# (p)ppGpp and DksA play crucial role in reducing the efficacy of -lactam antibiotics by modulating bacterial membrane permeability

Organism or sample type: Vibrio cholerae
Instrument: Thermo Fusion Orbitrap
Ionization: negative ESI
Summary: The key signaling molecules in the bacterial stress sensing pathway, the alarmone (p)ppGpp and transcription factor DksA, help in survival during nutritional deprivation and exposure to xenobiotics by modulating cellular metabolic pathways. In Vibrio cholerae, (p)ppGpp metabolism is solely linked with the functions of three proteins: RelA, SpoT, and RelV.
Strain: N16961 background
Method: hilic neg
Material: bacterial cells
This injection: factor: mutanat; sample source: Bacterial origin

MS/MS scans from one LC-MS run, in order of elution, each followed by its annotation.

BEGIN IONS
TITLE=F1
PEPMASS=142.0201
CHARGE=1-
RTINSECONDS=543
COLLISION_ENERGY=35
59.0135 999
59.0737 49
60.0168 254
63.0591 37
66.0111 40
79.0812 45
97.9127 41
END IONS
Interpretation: Unknown.

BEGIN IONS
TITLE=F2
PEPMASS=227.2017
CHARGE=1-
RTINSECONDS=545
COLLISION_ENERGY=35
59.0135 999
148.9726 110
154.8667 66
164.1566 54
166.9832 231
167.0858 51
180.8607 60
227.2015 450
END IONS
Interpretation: Ion C14H27O2-, likely [M-H]- of C14H28O2; structure open. Class: Fatty Acyls.
Structure candidates for C14H28O2 [M-H]-, most likely first: Dodecyl acetate, CCCCCCCCCCCCOC(C)=O 0.11 | Myristic acid, CCCCCCCCCCCCCC(=O)O 0.10 | not listed 0.79

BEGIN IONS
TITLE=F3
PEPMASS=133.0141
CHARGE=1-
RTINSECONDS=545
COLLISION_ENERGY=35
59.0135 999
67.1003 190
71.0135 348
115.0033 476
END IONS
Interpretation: Fragments: 115.0033 C4H3O4-, 71.0135 C3H3O2-, 59.0135 C2H3O2-. Ion formula C4H5O5-; adduct and structure open.

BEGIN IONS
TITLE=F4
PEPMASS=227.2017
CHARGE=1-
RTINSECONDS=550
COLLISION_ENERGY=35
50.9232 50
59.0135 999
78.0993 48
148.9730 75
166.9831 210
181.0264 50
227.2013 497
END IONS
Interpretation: Ion C14H27O2-, likely [M-H]- of C14H28O2; structure open. Class: Fatty Acyls.
Structure candidates for C14H28O2 [M-H]-, most likely first: Dodecyl acetate, CCCCCCCCCCCCOC(C)=O 0.11 | Myristic acid, CCCCCCCCCCCCCC(=O)O 0.10 | not listed 0.79

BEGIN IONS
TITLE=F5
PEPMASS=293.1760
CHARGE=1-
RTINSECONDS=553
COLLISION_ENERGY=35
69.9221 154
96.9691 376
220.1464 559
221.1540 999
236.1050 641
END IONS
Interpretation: Ion formula C17H25O4-; adduct and structure open.

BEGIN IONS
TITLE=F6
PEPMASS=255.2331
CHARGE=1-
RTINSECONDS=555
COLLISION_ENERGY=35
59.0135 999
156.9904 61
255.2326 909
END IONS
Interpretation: Ion C16H31O2-, likely [M-H]- of C16H32O2; structure open.
Structure candidates for C16H32O2 [M-H]-, most likely first: Tetradecyl acetate, CCCCCCCCCCCCCCOC(C)=O 0.13 | tetradecan-2-yl acetate, CCCCCCCCCCCCC(C)OC(C)=O 0.03 | not listed 0.84

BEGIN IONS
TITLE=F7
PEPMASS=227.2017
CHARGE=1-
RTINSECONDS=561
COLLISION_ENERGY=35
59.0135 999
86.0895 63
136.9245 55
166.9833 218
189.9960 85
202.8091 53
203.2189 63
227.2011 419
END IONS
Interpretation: Ion C14H27O2-, likely [M-H]- of C14H28O2; structure open.
Structure candidates for C14H28O2 [M-H]-, most likely first: Dodecyl acetate, CCCCCCCCCCCCOC(C)=O 0.15 | not listed 0.85

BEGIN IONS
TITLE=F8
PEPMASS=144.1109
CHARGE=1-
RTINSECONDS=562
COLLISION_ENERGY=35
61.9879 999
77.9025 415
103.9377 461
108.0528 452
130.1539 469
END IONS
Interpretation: Unknown.
